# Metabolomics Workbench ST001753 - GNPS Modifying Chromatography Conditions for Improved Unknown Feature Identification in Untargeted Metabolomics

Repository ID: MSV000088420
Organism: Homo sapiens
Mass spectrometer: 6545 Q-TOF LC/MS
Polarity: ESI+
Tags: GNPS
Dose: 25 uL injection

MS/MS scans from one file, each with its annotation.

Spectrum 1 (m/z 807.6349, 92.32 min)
dominant [>50%]: 807.632 [precursor]
major [20-50%]: 748.561 [C42H80NNaO6P+ (loss of C3H9N)]
minor [5-20%]: 504.345 / 506.358 / 624.568
trace [<5%]: 86.096 [C5H12N+] / 136.999 / 146.983 [C4H4O4P+] / 184.073 / 605.554 / 665.454 / 665.948 / 666.454 / 749.567
What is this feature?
Lipid SM 40:2;O2 (C45H89N2O6P, [M+Na]+); chains and positions are not fixed.

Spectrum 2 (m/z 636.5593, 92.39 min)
dominant [>50%]: 339.289 [C21H39O3+] / 601.519 [C39H69O4+ (loss of H2O + NH3)]
major [20-50%]: 337.273 [C21H37O3+]
minor [5-20%]: 602.520
trace [<5%]: 83.085 / 95.085 / 263.236 [C18H31O+] / 338.276 / 340.292
Annotation?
Level 3: DG 18:1_18:2 | C39H70O5 | [M+NH4]+. Chain lengths come from the fragments; sn-positions and double-bond positions are open.

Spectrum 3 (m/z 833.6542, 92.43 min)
dominant [>50%]: 833.650 [precursor]
major [20-50%]: 774.574 [C44H82NNaO6P+ (loss of C3H9N)]
minor [5-20%]: 650.583
trace [<5%]: 86.096 [C5H12N+] / 146.982 [C2H5NaO4P+] / 184.073 / 651.586 / 775.579
Best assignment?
Likely formula C47H91N2O6P ([M+Na]+, ion C47H91N2NaO6P+). Class: Sphingolipids.

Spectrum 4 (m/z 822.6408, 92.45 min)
dominant [>50%]: 184.073 [C5H15NO4P+] / 822.636 [precursor]
Annotation?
Likely formula C48H88NO7P ([M+H]+, ion C48H89NO7P+).

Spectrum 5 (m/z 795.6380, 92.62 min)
dominant [>50%]: 795.633 [precursor]
major [20-50%]: 736.561 [C41H80NNaO6P+ (loss of C3H9N)]
minor [5-20%]: 184.073 / 612.566
trace [<5%]: 86.097 [C5H12N+] / 146.982 [C2H5NaO4P+] / 737.563
What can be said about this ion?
Likely formula C44H89N2O6P ([M+Na]+, ion C44H89N2NaO6P+).

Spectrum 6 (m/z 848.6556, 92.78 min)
dominant [>50%]: 184.073 [C5H15NO4P+] / 848.653 [precursor]
What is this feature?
[M+H]+ of PC O-42:6, C50H90NO7P (rule-based lipid annotation). Sum composition; the individual chains are not resolved.

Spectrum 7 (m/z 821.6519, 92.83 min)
dominant [>50%]: 821.647 [precursor]
major [20-50%]: 184.073 / 762.574 [C43H82NNaO6P+ (loss of C3H9N)]
minor [5-20%]: 86.097 [C5H12N+] / 638.583
trace [<5%]: 146.982 / 763.573 [C42H81N2NaO6P+ (loss of C4H10)]
Which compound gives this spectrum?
Composition C46H91N2NaO6P+; not identified further.

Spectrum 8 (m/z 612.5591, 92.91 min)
dominant [>50%]: 313.274 [C19H37O3+] / 339.289 [C21H39O3+] / 577.519 [C37H69O4+ (loss of H2O + NH3)]
minor [5-20%]: 314.277 / 340.291 / 578.521
trace [<5%]: 57.070 / 265.252
What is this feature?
Level 3: DG 16:0_18:1 | C37H70O5 | [M+NH4]+. Double-bond positions are not determined.

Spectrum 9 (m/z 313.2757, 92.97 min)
dominant [>50%]: 57.070 [C4H9+] / 71.086 [C5H11+]
major [20-50%]: 43.055 [C3H7+] / 57.034 [C3H5O+] / 85.101 [C6H13+] / 95.085 [C7H11+] / 313.273 [precursor]
minor [5-20%]: 67.054 [C5H7+] / 69.070 [C5H9+] / 81.070 [C6H9+] / 83.085 [C6H11+] / 97.101 [C7H13+] / 109.101 [C8H13+]
trace [<5%]: 257.247 [C16H33O2+ (loss of C3H4O)]
What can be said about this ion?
Composition C19H37O3+; not identified further.

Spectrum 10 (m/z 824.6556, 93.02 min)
dominant [>50%]: 184.073 [C5H15NO4P+] / 824.650 [precursor]
Annotation?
Lipid PC O-40:4 (C48H90NO7P, [M+H]+); chains and positions are not fixed.

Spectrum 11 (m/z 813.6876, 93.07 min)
dominant [>50%]: 184.073 [C5H15NO4P+]
major [20-50%]: 813.680 [precursor]
trace [<5%]: 185.077
What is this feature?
Likely formula C47H93N2O6P ([M+H]+, ion C47H94N2O6P+).

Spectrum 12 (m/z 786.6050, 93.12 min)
dominant [>50%]: 184.073 [C5H15NO4P+]
major [20-50%]: 786.600 [precursor]
Best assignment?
Composition C44H85NO8P+; not identified further.

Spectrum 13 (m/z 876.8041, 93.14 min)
dominant [>50%]: 577.518 [C37H69O4+] / 603.534 [C39H71O4+]
major [20-50%]: 876.800 [precursor]
minor [5-20%]: 184.073 / 578.521 / 604.536
trace [<5%]: 265.252
What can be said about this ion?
triacylglycerol; TG 52:2; C55H102O6; [M+NH4]+. Sum composition; the individual chains are not resolved.

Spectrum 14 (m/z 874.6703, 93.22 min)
dominant [>50%]: 184.072 [C5H15NO4P+] / 874.666 [precursor]
What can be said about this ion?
Level 3: PC O-44:7 | C52H92NO7P | [M+H]+. Sum composition; the individual chains are not resolved.

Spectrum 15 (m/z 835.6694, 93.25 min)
dominant [>50%]: 835.666 [precursor]
minor [5-20%]: 184.074 / 652.598 / 776.590 [C44H84NNaO6P+ (loss of C3H9N)]
trace [<5%]: 71.085 [C5H11+] / 86.096 [C5H12N+] / 104.106 [C5H14NO+] / 146.980 / 202.038 / 545.276 / 578.135 / 653.157 / 777.602 / 789.438
Which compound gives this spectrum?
Lipid SM 42:2;O2 (C47H93N2O6P, [M+Na]+); chains and positions are not fixed.

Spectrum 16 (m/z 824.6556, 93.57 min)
dominant [>50%]: 184.073 [C5H15NO4P+] / 824.651 [precursor]
What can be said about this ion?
Lipid PC O-40:4 (C48H90NO7P, [M+H]+); chains and positions are not fixed.

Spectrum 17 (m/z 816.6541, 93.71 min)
dominant [>50%]: 184.073 [C5H15NO4P+] / 816.647 [precursor]
minor [5-20%]: 185.077
trace [<5%]: 86.096
Annotation?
Fragments are those of a phosphatidylcholine. Mass fits PC 38:1, C46H90NO8P, as [M+H]+.

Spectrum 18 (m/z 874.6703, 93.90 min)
dominant [>50%]: 184.073 [C5H15NO4P+] / 874.666 [precursor]
trace [<5%]: 86.096
What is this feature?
Level 3: PC O-44:7 | C52H92NO7P | [M+H]+. Sum composition; the individual chains are not resolved.

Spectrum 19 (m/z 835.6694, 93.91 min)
dominant [>50%]: 835.665 [precursor]
minor [5-20%]: 652.598 / 776.591 [C44H84NNaO6P+ (loss of C3H9N)]
trace [<5%]: 86.097 [C5H12N+] / 146.981 / 184.073 / 653.603 / 777.592
What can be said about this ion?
Lipid SM 42:2;O2 (C47H93N2O6P, [M+Na]+); chains and positions are not fixed.

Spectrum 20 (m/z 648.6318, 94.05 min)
dominant [>50%]: 264.268 [C18H34N+] / 630.617 [C42H80NO2+ (loss of H2O)]
minor [5-20%]: 252.268 [C17H34N+] / 265.271 / 282.278 [C18H36NO+] / 612.607 [C42H78NO+ (loss of 2 H2O)] / 631.621
Best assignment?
Lipid: Cer 18:1;O2/24:1 (C42H81NO3, [M+H]+).

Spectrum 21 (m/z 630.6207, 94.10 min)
dominant [>50%]: 264.268 [C18H34N+] / 630.613 [precursor]
major [20-50%]: 282.281 [C18H36NO+]
minor [5-20%]: 208.211 / 262.248 / 265.269 / 600.601 [C41H78NO+ (loss of CH2O)] / 612.605 [C42H78NO+ (loss of H2O)]
trace [<5%]: 58.074 / 67.054 [C5H7+] / 213.162 [C16H21+] / 232.998 / 355.281 / 599.769
Identity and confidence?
Composition C42H80NO2+; not identified further. Class: Sphingolipids. May be an in-source fragment of 20.

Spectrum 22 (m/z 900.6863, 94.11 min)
dominant [>50%]: 184.073 [C5H15NO4P+] / 900.681 [precursor]
trace [<5%]: 616.367
Best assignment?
Composition C54H95NO7P+; not identified further.

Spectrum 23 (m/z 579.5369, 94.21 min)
dominant [>50%]: 579.534 [precursor]
minor [5-20%]: 57.070 [C4H9+] / 71.086 [C5H11+] / 81.069 [C6H9+] / 85.101 [C6H13+] / 95.086 [C7H11+] / 109.101 [C8H13+] / 239.236 [C16H31O+]
trace [<5%]: 83.086 [C6H11+] / 97.101 [C7H13+] / 111.116 [C8H15+] / 123.116 [C9H15+] / 137.132 [C10H17+] / 267.269 [C18H35O+]
Best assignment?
Composition C37H71O4+; not identified further.

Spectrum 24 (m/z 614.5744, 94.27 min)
dominant [>50%]: 313.274 [C19H37O3+] / 341.305 [C21H41O3+] / 579.533 [C37H71O4+ (loss of H2O + NH3)]
minor [5-20%]: 71.086 [C5H11+] / 342.309 / 580.537
trace [<5%]: 57.070 [C4H9+] / 95.086 [C7H11+]
Which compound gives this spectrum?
diacylglycerol; DG 16:0_18:0; C37H72O5; [M+NH4]+. The spectrum gives chain length, not branching or attachment site.

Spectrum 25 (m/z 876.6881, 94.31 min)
dominant [>50%]: 184.073 [C5H15NO4P+] / 876.683 [precursor]
trace [<5%]: 577.517
Identity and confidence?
Level 3: PC O-44:6 | C52H94NO7P | [M+H]+. Sum composition; the individual chains are not resolved.

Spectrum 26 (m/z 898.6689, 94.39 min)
dominant [>50%]: 898.664 [precursor]
minor [5-20%]: 839.590 [C49H85NaO7P+ (loss of C3H9N)]
trace [<5%]: 86.096 [C5H12N+] / 95.084 / 109.100 / 146.980 [C2H5NaO4P+] / 325.000 / 573.489 / 693.619 / 715.597 / 840.589 [C48H84NNaO7P+ (loss of C4H10)]
What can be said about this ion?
Likely formula C52H94NO7P ([M+Na]+, ion C52H94NNaO7P+).

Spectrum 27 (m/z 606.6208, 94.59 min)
dominant [>50%]: 266.283 [C18H36N+] / 588.606 [C40H78NO+ (loss of H2O)] / 606.616 [precursor]
major [20-50%]: 284.294 [C18H38NO+] / 340.357 [C22H46NO+]
minor [5-20%]: 44.050 / 57.070 / 69.070 / 81.069 / 83.085 / 95.086 [C7H11+] / 97.101 [C7H13+] / 267.286 / 589.613
What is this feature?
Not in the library, but it fragments like Cer 40:1;O2 offset by -15.9949 = -O. Likely C40H79NO2, observed as [M+H]+. The formula is firmer than the structure.

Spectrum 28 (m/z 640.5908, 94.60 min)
dominant [>50%]: 339.289 [C21H39O3+] / 341.305 [C21H41O3+] / 605.550 [C39H73O4+ (loss of H2O + NH3)]
minor [5-20%]: 342.307 / 606.553
trace [<5%]: 340.293
Best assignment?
diacylglycerol; DG 18:0_18:1; C39H74O5; [M+NH4]+.

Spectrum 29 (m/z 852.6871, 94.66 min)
dominant [>50%]: 184.073 [C5H15NO4P+] / 852.681 [precursor]
trace [<5%]: 86.096
Identity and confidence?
ether phosphatidylcholine; PC O-42:4; C50H94NO7P; [M+H]+. Only the total of carbons and double bonds is known.

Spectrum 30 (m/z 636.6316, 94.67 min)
dominant [>50%]: 264.268 [C18H34N+] / 618.618 [C41H80NO2+ (loss of H2O)]
minor [5-20%]: 252.268 [C17H34N+] / 265.271 / 282.278 [C18H36NO+] / 600.607 [C41H78NO+ (loss of 2 H2O)] / 619.620
trace [<5%]: 588.609
What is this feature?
ceramide; Cer 18:1;O2/23:0; C41H81NO3; [M+H]+. Double-bond positions are not determined.

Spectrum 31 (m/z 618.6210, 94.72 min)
dominant [>50%]: 264.268 [C18H34N+]
major [20-50%]: 618.617 [precursor]
minor [5-20%]: 250.252 [C17H32N+] / 252.269 [C17H34N+] / 265.271 / 282.279 [C18H36NO+] / 600.605 [C41H78NO+ (loss of H2O)]
trace [<5%]: 588.609
Best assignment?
Composition C41H80NO2+; not identified further. Co-elutes with 30, which gives this ion as a fragment: possibly formed in the source.

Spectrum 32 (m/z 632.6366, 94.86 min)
dominant [>50%]: 266.284 [C18H36N+] / 614.622 [C42H80NO+ (loss of H2O)] / 632.633 [precursor]
major [20-50%]: 284.294 [C18H38NO+]
minor [5-20%]: 44.050 [C2H6N+] / 267.289 / 268.297 [C18H38N+] / 366.373 [C24H48NO+] / 615.628
trace [<5%]: 83.085 [C6H11+] / 95.084 / 170.154 / 286.311 / 349.347 [C24H45O+]
Best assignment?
Composition C42H82NO2+; not identified further.

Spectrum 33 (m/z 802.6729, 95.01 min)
dominant [>50%]: 184.073 [C5H15NO4P+] / 802.671 [precursor]
minor [5-20%]: 185.076
trace [<5%]: 86.097
What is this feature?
[M+H]+ of PC O-38:1, C46H92NO7P (rule-based lipid annotation). Sum composition; the individual chains are not resolved.
